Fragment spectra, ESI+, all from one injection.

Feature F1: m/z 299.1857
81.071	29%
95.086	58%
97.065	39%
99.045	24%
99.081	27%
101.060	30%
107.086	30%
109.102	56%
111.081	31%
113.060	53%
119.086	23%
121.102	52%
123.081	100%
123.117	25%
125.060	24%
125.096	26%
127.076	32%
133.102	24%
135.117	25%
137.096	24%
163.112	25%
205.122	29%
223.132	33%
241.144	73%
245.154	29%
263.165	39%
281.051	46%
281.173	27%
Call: Ion C16H27O5+, likely [M+H]+ of C16H26O5; structure open. Estimated probability 0.75. It comes off at 13.5 min.
Ranked candidates for C16H26O5 [M+H]+: CC1CCC2(C)C(C)C(O)OC3OC4(C)CCC1C32OO4, p=0.09; CC1CCC2C(C)C(O)OC3OC4(C)CCC1C32COO4, p=0.03; CC1CCC2C(C)C(CO)OC3OC4(C)CCC1C32OO4, p=0.03; none of these, p=0.85

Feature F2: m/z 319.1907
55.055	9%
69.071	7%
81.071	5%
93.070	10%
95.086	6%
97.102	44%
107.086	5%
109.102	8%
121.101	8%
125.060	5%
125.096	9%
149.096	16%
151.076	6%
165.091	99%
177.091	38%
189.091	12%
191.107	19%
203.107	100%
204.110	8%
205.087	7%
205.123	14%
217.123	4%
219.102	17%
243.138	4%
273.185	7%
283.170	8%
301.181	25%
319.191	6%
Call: Composition C19H27O4+; not identified further. Estimated probability 1.00. It comes off at 13.5 min.

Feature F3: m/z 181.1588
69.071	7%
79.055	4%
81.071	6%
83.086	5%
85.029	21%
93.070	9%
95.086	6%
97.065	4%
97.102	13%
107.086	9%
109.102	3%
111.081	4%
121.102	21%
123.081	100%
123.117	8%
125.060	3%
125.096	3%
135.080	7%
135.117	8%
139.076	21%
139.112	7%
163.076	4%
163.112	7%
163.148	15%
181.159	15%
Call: Composition C12H21O+; not identified further. Estimated probability 1.00. It comes off at 13.6 min.

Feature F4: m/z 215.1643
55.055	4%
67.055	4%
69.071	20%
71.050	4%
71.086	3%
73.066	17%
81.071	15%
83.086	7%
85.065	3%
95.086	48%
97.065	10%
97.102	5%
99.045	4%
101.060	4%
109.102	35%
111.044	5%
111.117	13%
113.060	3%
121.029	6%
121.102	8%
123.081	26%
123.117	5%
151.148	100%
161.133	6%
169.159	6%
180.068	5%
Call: Ion C12H23O3+, likely [M+H]+ of C12H22O3; structure open. Estimated probability 0.97. It comes off at 13.6 min.

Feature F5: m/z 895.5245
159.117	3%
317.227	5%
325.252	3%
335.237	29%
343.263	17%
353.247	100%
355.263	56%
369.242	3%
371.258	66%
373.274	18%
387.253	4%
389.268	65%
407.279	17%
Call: Unassigned. It comes off at 13.6 min.

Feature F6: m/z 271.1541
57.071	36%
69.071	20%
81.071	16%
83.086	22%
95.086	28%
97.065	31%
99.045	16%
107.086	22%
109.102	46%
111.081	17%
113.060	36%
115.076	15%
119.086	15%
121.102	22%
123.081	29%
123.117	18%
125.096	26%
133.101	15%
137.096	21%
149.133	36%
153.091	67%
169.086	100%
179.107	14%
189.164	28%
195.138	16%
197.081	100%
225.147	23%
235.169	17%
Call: Composition C14H23O5+; not identified further. Estimated probability 0.91. It comes off at 13.6 min.

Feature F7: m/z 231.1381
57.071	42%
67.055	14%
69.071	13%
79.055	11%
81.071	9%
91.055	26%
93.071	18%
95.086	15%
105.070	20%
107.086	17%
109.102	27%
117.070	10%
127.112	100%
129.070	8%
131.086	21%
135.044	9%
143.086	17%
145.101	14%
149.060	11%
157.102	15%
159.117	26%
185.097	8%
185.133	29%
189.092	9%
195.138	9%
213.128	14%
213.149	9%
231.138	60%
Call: Composition C15H19O2+; not identified further. Estimated probability 1.00. It comes off at 13.7 min.

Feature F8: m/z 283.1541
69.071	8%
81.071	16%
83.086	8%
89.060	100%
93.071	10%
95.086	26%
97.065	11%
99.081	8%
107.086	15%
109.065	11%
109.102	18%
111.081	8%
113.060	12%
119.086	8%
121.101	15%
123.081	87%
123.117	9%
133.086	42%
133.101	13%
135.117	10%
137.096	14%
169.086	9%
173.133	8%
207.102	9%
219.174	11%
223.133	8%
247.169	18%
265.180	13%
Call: Composition C15H23O5+; not identified further. Estimated probability 1.00. It comes off at 13.7 min.

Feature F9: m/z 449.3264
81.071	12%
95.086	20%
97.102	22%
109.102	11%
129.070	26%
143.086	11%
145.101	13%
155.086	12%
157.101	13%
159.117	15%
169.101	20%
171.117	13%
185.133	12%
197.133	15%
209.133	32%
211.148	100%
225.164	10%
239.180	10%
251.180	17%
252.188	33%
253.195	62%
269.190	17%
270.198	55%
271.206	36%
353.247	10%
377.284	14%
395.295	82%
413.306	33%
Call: Composition C27H45O5+; not identified further. Likely class: Steroids and steroid derivatives. Estimated probability 1.00. It comes off at 13.7 min.
Ranked candidates: CC(CCCC(C)C1C(O)CC2C3C(O)CC4CC(O)CCC4(C)C3CC(O)C21C)C(=O)O as [M+H-H2O]+, p=0.15; 7beta,12alpha-Dihydroxy-3-oxo-5beta-cholestan-26-oic acid, CC(CCCC(C)C1CCC2C3C(O)CC4CC(=O)CCC4(C)C3CC(O)C12C)C(=O)O as [M+H]+, p=0.07; none of these, p=0.78

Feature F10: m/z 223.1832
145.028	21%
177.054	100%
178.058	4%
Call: No annotation. It comes off at 13.7 min.

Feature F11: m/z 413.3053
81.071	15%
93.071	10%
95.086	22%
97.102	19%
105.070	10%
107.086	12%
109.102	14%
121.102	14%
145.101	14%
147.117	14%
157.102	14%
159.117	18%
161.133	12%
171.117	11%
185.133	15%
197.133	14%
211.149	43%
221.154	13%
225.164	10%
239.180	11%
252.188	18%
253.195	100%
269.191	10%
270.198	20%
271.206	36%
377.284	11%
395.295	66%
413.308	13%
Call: Composition C27H41O3+; not identified further. Likely class: Steroids and steroid derivatives. Possibly formed in the source. Estimated probability 1.00. It comes off at 13.7 min.

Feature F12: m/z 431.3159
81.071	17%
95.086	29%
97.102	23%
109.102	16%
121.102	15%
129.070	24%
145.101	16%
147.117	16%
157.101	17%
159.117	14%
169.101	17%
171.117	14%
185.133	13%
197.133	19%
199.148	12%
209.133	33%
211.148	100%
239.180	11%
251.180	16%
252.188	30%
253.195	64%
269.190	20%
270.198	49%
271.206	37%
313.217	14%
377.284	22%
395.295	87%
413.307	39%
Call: Composition C27H43O4+; not identified further. Likely class: Steroids and steroid derivatives. Estimated probability 1.00. It comes off at 13.7 min.

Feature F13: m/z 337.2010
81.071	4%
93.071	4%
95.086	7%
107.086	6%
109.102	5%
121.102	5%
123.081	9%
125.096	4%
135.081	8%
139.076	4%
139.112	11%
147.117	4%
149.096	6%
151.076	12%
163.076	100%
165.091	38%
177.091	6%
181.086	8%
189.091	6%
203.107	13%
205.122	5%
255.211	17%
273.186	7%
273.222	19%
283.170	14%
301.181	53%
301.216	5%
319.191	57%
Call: Composition C19H29O5+; not identified further. Estimated probability 1.00. It comes off at 13.7 min.

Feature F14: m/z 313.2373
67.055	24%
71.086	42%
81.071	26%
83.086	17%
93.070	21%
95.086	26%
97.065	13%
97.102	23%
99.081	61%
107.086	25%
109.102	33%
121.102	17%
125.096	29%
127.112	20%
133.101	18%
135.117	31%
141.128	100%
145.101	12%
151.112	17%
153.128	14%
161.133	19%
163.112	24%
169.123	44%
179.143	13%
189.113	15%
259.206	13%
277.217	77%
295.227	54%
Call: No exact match. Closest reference: FA 18:2;O3 ([M+H-H2O]+ 311.2217), shifted by +2.0157 (+H2). That gives C18H33O4+. The formula is firmer than the structure. It comes off at 13.7 min.

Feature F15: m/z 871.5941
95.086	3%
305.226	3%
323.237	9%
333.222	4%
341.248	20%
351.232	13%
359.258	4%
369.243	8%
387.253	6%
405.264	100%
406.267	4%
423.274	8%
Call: Not annotated. It comes off at 13.8 min.

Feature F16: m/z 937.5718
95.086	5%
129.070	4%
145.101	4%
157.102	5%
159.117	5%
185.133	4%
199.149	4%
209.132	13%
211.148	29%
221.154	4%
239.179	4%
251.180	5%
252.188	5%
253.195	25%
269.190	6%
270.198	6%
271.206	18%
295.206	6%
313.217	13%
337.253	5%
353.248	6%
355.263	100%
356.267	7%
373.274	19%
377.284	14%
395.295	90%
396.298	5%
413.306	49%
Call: No confident match or formula. It comes off at 13.8 min.

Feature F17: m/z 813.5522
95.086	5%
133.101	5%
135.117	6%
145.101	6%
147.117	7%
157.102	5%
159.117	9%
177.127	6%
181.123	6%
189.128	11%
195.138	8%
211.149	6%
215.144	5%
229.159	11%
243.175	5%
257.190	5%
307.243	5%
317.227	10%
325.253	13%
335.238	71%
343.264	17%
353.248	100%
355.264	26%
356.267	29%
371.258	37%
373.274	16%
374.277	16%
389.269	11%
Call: Composition C48H77O10+; not identified further. Likely class: Steroids and steroid derivatives. Estimated probability 0.92. It comes off at 13.8 min.
Ranked candidates for C24H38O5 [2M+H]+: CC(CCC(=O)O)C1CCC2C3C(O)C(=O)C4CC(O)CCC4(C)C3CCC12C, p=0.14; none of these, p=0.86

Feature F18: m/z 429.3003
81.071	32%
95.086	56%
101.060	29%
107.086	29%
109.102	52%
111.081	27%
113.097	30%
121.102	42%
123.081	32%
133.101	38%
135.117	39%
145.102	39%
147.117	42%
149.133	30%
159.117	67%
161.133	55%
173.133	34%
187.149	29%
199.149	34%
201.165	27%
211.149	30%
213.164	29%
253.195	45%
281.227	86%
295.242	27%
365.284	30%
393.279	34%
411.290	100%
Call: Level 3: related to the [M+H-2H2O]+ ion of Muricholic acid, CC(CCC(=O)O)C1CCC2C3C(O)C(O)C4CC(O)CCC4(C)C3CCC12C, with +C3H4O (+56.0262 Da). Ion formula C27H41O4+. The scaffold is a hypothesis. It comes off at 13.8 min.

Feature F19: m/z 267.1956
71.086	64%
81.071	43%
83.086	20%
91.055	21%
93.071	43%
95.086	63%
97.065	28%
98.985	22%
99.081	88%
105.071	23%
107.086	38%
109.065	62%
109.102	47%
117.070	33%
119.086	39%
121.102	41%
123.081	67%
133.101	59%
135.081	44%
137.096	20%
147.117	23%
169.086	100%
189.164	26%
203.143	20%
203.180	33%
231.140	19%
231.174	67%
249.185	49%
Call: Composition C16H27O3+; not identified further. Estimated probability 1.00. It comes off at 13.8 min.

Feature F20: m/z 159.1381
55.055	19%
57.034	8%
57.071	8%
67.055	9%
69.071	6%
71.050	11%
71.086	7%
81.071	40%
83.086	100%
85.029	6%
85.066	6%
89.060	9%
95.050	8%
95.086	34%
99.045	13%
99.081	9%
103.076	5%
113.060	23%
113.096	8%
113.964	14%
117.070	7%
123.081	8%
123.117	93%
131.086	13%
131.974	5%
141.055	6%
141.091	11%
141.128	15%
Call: Ion C9H19O2+, likely [M+H]+ of C9H18O2; structure open. Estimated probability 0.98. It comes off at 13.8 min.

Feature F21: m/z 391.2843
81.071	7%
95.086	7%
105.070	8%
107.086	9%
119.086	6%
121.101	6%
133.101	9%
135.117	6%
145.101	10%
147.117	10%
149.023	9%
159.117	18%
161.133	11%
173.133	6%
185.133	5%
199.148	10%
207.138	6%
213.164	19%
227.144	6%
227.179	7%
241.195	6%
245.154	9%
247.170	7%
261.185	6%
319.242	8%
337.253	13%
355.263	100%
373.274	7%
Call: C24H40O5, seen as [M+H-H2O]+. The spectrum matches cholic acid, CC(CCC(=O)O)C1CCC2C3C(O)CC4CC(O)CCC4(C)C3CC(O)C12C (MSI level 2). The isomer 1,3,12-Trihydroxycholan-24-oic acid (CC(CCC(=O)O)C1CCC2C3CCC4CC(O)CC(O)C4(C)C3CC(O)C12C) fits about as well. Belongs to Lipids and lipid-like molecules > Steroids and steroid derivatives. It comes off at 13.9 min.

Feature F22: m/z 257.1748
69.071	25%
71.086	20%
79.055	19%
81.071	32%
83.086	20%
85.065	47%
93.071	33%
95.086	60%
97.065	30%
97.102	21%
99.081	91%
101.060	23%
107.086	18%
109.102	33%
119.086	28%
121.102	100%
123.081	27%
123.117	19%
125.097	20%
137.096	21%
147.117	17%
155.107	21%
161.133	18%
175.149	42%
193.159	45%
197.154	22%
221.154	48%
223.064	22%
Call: Ion C14H25O4+, likely [M+H]+ of C14H24O4; structure open. Estimated probability 0.91. It comes off at 13.9 min.

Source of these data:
Organism: Mus musculus
MS platform: Q-Exactive
Preparation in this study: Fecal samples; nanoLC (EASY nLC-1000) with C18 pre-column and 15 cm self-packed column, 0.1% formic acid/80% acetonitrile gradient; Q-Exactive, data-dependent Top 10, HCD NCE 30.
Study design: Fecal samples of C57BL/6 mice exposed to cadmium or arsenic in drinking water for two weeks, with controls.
Method: nanoLC Q-Exactive positive DDA
Material: feces
Time: 2 weeks exposure
Strain: C57BL/6
Medium: drinking water
Title: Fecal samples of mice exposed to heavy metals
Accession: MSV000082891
